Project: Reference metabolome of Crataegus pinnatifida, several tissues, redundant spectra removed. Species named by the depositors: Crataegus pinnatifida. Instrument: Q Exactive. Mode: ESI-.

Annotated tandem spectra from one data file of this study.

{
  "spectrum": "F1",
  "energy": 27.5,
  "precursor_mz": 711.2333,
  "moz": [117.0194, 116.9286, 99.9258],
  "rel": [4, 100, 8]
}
No annotation.

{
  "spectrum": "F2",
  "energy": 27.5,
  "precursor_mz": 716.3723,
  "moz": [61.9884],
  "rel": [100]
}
No confident match or formula.

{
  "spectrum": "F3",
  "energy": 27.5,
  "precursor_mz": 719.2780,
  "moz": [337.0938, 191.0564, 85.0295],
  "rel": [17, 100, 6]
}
No annotation.

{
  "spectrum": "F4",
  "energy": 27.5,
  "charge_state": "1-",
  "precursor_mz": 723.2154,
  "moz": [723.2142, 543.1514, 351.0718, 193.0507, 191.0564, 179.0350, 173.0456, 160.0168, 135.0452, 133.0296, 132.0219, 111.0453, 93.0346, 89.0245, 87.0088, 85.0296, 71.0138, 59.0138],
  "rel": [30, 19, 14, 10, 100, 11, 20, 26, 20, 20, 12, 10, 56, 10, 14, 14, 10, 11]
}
C33H39O18-; most likely C33H40O18 as [M-H]-. No structure assigned.
Peaks: 59.0138 C2H3O2-; 71.0138 C3H3O2-; 85.0296 C4H5O2-; 87.0088 C3H3O3-; 89.0245 C3H5O3-; 93.0346 C6H5O-; 111.0453 C6H7O2-; 133.0296 C8H5O2-; 135.0452 C8H7O2-; 173.0456 C7H9O5-; 179.0350 C9H7O4-; 191.0564 C7H11O6-; 193.0507 C10H9O4-; 351.0718 C16H15O9-; 543.1514 C27H27O12-; 723.2142 precursor

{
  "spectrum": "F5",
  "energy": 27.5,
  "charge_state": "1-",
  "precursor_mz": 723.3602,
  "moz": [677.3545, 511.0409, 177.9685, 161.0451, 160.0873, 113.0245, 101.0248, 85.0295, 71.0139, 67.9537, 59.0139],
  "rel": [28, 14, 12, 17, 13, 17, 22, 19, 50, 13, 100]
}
Ion formula C37H55O14-; adduct and structure open. Class: Steroids and steroid derivatives.
Peaks: 59.0139 C2H3O2-; 71.0139 C3H3O2-; 85.0295 C4H5O2-; 101.0248 C4H5O3-; 113.0245 C5H5O3-; 161.0451 C6H9O5-; 677.3545 C36H53O12- loss of CH2O2

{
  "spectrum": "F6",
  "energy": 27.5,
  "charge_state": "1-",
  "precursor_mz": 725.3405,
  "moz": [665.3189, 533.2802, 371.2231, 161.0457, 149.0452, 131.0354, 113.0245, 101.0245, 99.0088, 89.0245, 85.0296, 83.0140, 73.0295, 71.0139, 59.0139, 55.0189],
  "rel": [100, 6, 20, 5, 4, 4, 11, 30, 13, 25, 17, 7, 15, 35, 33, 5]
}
C36H53O15-; most likely C34H50O13 as [M+CH3COO]-. No structure assigned. Class: Steroids and steroid derivatives.
Peaks: 55.0189 C3H3O-; 59.0139 C2H3O2-; 71.0139 C3H3O2-; 73.0295 C3H5O2-; 83.0140 C4H3O2-; 85.0296 C4H5O2-; 89.0245 C3H5O3-; 99.0088 C4H3O3-; 101.0245 C4H5O3-; 113.0245 C5H5O3-; 131.0354 C5H7O4-; 149.0452 C5H9O5-; 161.0457 C6H9O5-; 371.2231 C23H31O4-; 533.2802 C22H45O14-; 665.3189 C34H49O13- loss of C2H4O2

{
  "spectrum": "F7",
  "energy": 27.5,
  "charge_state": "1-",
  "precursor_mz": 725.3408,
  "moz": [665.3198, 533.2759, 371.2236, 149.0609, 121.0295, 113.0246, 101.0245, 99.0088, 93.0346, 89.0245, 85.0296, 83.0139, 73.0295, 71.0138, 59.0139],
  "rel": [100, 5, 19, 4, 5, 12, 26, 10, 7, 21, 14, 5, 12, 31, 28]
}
C36H53O15-; most likely C34H50O13 as [M+CH3COO]-. No structure assigned. Class: Steroids and steroid derivatives.
Peaks: 59.0139 C2H3O2-; 71.0138 C3H3O2-; 73.0295 C3H5O2-; 83.0139 C4H3O2-; 85.0296 C4H5O2-; 89.0245 C3H5O3-; 93.0346 C6H5O-; 99.0088 C4H3O3-; 101.0245 C4H5O3-; 113.0246 C5H5O3-; 121.0295 C7H5O2-; 149.0609 C9H9O2-; 371.2236 C23H31O4-; 533.2759 C29H41O9-; 665.3198 C34H49O13- loss of C2H4O2

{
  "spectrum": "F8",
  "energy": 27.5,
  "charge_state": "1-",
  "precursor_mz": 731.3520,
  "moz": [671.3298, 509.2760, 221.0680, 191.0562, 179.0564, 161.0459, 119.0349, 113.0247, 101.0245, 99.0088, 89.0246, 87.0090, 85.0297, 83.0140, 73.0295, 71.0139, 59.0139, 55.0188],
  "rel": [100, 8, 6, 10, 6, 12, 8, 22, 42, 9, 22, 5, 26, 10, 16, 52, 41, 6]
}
Ion formula C35H55O16-; adduct and structure open.
Peaks: 55.0188 C3H3O-; 59.0139 C2H3O2-; 71.0139 C3H3O2-; 73.0295 C3H5O2-; 83.0140 C4H3O2-; 85.0297 C4H5O2-; 87.0090 C3H3O3-; 89.0246 C3H5O3-; 99.0088 C4H3O3-; 101.0245 C4H5O3-; 113.0247 C5H5O3-; 119.0349 C4H7O4-; 161.0459 C6H9O5-; 179.0564 C6H11O6-; 191.0562 C7H11O6-; 509.2760 C27H41O9-; 671.3298 C33H51O14- loss of C2H4O2

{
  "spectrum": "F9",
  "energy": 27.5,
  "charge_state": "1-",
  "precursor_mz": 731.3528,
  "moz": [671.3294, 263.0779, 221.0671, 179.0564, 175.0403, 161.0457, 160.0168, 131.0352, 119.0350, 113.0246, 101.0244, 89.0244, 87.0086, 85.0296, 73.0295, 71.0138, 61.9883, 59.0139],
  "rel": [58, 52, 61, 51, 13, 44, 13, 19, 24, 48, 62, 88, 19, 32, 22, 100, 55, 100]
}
Ion formula C35H55O16-; adduct and structure open.
Peaks: 59.0139 C2H3O2-; 71.0138 C3H3O2-; 73.0295 C3H5O2-; 85.0296 C4H5O2-; 87.0086 C3H3O3-; 89.0244 C3H5O3-; 101.0244 C4H5O3-; 113.0246 C5H5O3-; 119.0350 C4H7O4-; 131.0352 C5H7O4-; 161.0457 C6H9O5-; 175.0403 C10H7O3-; 179.0564 C6H11O6-; 221.0671 C8H13O7-; 263.0779 C10H15O8-; 671.3294 C33H51O14- loss of C2H4O2

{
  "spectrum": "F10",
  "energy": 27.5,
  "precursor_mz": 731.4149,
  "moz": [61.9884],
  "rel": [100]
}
No annotation.

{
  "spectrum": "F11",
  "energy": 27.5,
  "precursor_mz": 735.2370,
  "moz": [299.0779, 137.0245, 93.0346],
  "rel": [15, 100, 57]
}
Unassigned.

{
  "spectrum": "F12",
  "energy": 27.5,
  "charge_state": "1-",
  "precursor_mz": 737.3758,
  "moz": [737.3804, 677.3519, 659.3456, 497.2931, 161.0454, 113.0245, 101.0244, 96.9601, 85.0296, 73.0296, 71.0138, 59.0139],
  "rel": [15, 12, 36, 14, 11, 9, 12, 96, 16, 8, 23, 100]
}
Ion formula C38H57O14-; adduct and structure open. Class: Steroids and steroid derivatives.
Peaks: 59.0139 C2H3O2-; 71.0138 C3H3O2-; 73.0296 C3H5O2-; 85.0296 C4H5O2-; 101.0244 C4H5O3-; 113.0245 C5H5O3-; 161.0454 C6H9O5-; 659.3456 C36H51O11- loss of C2H6O3; 737.3804 precursor

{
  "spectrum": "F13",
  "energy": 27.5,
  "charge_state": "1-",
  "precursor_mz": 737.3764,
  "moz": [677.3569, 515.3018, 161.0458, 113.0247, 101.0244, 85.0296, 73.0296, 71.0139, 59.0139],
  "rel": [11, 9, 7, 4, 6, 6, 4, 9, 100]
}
Ion formula C38H57O14-; adduct and structure open. Class: Steroids and steroid derivatives.
Peaks: 59.0139 C2H3O2-; 71.0139 C3H3O2-; 73.0296 C3H5O2-; 85.0296 C4H5O2-; 101.0244 C4H5O3-; 113.0247 C5H5O3-; 161.0458 C6H9O5-; 515.3018 C30H43O7-; 677.3569 C36H53O12- loss of C2H4O2

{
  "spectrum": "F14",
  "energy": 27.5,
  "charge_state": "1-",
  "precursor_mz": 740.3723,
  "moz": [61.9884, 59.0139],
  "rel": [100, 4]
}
Level 4: C41H48F2N7O4-.
Peaks: 59.0139 C2H3O2-

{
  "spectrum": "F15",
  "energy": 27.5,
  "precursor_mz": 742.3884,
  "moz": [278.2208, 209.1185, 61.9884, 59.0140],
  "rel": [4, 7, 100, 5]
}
Unknown.

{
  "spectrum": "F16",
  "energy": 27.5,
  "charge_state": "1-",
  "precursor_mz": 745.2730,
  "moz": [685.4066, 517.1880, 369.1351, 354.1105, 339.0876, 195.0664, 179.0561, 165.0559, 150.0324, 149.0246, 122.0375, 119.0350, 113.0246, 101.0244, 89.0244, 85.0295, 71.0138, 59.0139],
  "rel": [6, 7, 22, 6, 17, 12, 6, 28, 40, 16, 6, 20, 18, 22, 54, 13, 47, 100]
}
C37H45O16-; most likely C37H46O16 as [M-H]-. No structure assigned.
Peaks: 59.0139 C2H3O2-; 71.0138 C3H3O2-; 85.0295 C4H5O2-; 89.0244 C3H5O3-; 101.0244 C4H5O3-; 113.0246 C5H5O3-; 119.0350 C4H7O4-; 149.0246 C8H5O3-; 150.0324 C8H6O3-•; 165.0559 C9H9O3-; 179.0561 C6H11O6-; 195.0664 C10H11O4-; 339.0876 C19H15O6-; 369.1351 C21H21O6-; 517.1880 C30H29O8-

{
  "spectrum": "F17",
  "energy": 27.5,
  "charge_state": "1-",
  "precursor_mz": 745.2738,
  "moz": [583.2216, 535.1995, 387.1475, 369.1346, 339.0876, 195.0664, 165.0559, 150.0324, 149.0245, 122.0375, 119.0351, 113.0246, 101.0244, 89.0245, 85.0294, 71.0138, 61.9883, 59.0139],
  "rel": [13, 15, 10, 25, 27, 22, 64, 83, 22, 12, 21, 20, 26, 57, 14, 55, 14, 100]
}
Ion formula C37H45O16-; adduct and structure open. Class: Lignan glycosides.
Peaks: 59.0139 C2H3O2-; 71.0138 C3H3O2-; 85.0294 C4H5O2-; 89.0245 C3H5O3-; 101.0244 C4H5O3-; 113.0246 C5H5O3-; 119.0351 C4H7O4-; 122.0375 C7H6O2-•; 149.0245 C8H5O3-; 150.0324 C8H6O3-•; 165.0559 C9H9O3-; 195.0664 C10H11O4-; 339.0876 C19H15O6-; 369.1346 C21H21O6-; 535.1995 C30H31O9-

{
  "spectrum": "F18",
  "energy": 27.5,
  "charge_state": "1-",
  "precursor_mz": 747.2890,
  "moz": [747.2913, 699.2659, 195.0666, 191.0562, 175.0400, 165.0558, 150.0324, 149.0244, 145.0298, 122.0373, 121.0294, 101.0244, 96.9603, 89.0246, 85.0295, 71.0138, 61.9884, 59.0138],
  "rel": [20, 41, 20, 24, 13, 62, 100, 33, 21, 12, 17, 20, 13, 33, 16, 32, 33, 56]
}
Ion formula C37H47O16-; adduct and structure open.
Peaks: 59.0138 C2H3O2-; 71.0138 C3H3O2-; 85.0295 C4H5O2-; 89.0246 C3H5O3-; 101.0244 C4H5O3-; 121.0294 C7H5O2-; 122.0373 C7H6O2-•; 145.0298 C9H5O2-; 149.0244 C8H5O3-; 150.0324 C8H6O3-•; 165.0558 C9H9O3-; 175.0400 C10H7O3-; 191.0562 C7H11O6-; 195.0666 C10H11O4-; 699.2659 C36H43O14- loss of CH4O2; 747.2913 precursor

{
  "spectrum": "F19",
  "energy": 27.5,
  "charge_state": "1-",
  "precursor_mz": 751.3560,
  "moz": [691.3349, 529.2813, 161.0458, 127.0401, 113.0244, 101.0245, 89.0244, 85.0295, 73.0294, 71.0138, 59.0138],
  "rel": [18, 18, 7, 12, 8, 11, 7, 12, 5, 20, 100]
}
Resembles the [M+HCOO]- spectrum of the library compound (CC1OC(OC2C(CO)OC(OC3C=C4CCC5C(CCC6(C)C(c7ccc(=O)oc7)CCC56O)C4(C)CC3)C(O)C2O)C(O)C(O)C1O, m/z 737.3390); the precursor differs by +CH2. Formula C37H54O13, [M+HCOO]-. Treat the relationship as a lead only.
Peaks: 59.0138 C2H3O2-; 71.0138 C3H3O2-; 73.0294 C3H5O2-; 85.0295 C4H5O2-; 89.0244 C3H5O3-; 101.0245 C4H5O3-; 113.0244 C5H5O3-; 127.0401 C6H7O3-; 161.0458 C6H9O5-; 691.3349 C36H51O13- loss of C2H4O2

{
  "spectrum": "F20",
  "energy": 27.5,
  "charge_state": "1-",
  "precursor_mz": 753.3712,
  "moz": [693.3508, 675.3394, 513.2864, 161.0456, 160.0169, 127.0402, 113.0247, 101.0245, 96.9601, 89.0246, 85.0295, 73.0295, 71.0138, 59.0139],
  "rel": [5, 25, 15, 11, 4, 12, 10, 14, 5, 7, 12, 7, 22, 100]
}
Ion formula C38H57O15-; adduct and structure open.
Candidates for C38H58O15 [M-H]-, with the chance of each: COC1C(O)C(OC2CCC3(C)C(CCC4C3CCC3(C)C(C5=CC(=O)OC5)C(OC(C)=O)CC43O)C2)OC(C)C1OC1OC(CO)C(O)C(O)C1O, p=0.10; something else, p=0.90
Peaks: 59.0139 C2H3O2-; 71.0138 C3H3O2-; 73.0295 C3H5O2-; 85.0295 C4H5O2-; 89.0246 C3H5O3-; 101.0245 C4H5O3-; 113.0247 C5H5O3-; 127.0402 C6H7O3-; 161.0456 C6H9O5-; 513.2864 C30H41O7-; 675.3394 C36H51O12- loss of C2H6O3; 693.3508 C36H53O13- loss of C2H4O2

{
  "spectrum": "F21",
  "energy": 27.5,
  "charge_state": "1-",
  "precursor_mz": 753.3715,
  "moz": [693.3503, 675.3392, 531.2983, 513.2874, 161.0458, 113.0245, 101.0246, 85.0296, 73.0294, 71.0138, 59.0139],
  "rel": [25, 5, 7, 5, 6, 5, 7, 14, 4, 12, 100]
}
Ion formula C38H57O15-; adduct and structure open.
Peaks: 59.0139 C2H3O2-; 71.0138 C3H3O2-; 73.0294 C3H5O2-; 85.0296 C4H5O2-; 101.0246 C4H5O3-; 113.0245 C5H5O3-; 161.0458 C6H9O5-; 513.2874 C30H41O7-; 531.2983 C30H43O8-; 675.3392 C36H51O12- loss of C2H6O3; 693.3503 C36H53O13- loss of C2H4O2

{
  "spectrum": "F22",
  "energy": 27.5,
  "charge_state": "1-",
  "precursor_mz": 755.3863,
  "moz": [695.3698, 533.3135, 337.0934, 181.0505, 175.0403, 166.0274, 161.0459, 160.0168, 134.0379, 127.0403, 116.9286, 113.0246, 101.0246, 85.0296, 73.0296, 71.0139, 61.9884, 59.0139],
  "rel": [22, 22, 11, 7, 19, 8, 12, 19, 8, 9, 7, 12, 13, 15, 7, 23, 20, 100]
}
Ion formula C38H59O15-; adduct and structure open.
Peaks: 59.0139 C2H3O2-; 71.0139 C3H3O2-; 73.0296 C3H5O2-; 85.0296 C4H5O2-; 101.0246 C4H5O3-; 113.0246 C5H5O3-; 127.0403 C6H7O3-; 161.0459 C6H9O5-; 175.0403 C10H7O3-; 181.0505 C9H9O4-; 337.0934 C16H17O8-; 533.3135 C30H45O8-

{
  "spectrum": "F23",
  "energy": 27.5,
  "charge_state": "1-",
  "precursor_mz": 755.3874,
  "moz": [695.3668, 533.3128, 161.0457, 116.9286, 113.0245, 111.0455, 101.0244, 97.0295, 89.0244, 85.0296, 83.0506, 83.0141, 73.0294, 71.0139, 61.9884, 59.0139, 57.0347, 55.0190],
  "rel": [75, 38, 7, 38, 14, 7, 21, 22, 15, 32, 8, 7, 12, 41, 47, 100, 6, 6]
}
Ion formula C38H59O15-; adduct and structure open.
Peaks: 55.0190 C3H3O-; 57.0347 C3H5O-; 59.0139 C2H3O2-; 71.0139 C3H3O2-; 73.0294 C3H5O2-; 83.0141 C4H3O2-; 83.0506 C5H7O-; 85.0296 C4H5O2-; 89.0244 C3H5O3-; 97.0295 C5H5O2-; 101.0244 C4H5O3-; 111.0455 C6H7O2-; 113.0245 C5H5O3-; 161.0457 C6H9O5-; 533.3128 C30H45O8-; 695.3668 C36H55O13- loss of C2H4O2

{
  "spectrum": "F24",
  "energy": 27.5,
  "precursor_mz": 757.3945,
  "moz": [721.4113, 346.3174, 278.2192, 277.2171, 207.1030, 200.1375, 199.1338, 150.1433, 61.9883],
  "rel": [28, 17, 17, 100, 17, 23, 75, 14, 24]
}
No confident match or formula.

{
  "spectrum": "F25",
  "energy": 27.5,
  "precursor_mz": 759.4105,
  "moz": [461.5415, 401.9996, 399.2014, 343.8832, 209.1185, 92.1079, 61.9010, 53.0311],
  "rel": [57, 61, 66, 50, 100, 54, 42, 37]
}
Unknown.

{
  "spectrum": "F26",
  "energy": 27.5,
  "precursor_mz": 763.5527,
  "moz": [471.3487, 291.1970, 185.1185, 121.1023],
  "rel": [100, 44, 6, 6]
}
Not annotated.

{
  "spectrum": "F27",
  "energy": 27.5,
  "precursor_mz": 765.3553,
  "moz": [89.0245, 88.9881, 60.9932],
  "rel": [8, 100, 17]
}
Unassigned.

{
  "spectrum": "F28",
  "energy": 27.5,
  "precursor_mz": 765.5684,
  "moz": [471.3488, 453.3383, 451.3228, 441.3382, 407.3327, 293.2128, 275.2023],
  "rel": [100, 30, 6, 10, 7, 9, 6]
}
Not annotated.

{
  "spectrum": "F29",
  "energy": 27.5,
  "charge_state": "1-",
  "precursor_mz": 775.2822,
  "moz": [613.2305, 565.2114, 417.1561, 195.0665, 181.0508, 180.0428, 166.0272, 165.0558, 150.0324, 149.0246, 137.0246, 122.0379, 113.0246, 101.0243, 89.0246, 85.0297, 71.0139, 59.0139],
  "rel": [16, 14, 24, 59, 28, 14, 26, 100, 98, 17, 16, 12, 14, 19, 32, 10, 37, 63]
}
C38H47O17-; most likely C38H48O17 as [M-H]-. No structure assigned. Class: Lignan glycosides.
Peaks: 59.0139 C2H3O2-; 71.0139 C3H3O2-; 85.0297 C4H5O2-; 89.0246 C3H5O3-; 101.0243 C4H5O3-; 113.0246 C5H5O3-; 122.0379 C7H6O2-•; 137.0246 C7H5O3-; 149.0246 C8H5O3-; 150.0324 C8H6O3-•; 165.0558 C9H9O3-; 166.0272 C8H6O4-•; 180.0428 C9H8O4-•; 181.0508 C9H9O4-; 195.0665 C10H11O4-; 417.1561 C22H25O8-; 613.2305 C32H37O12-
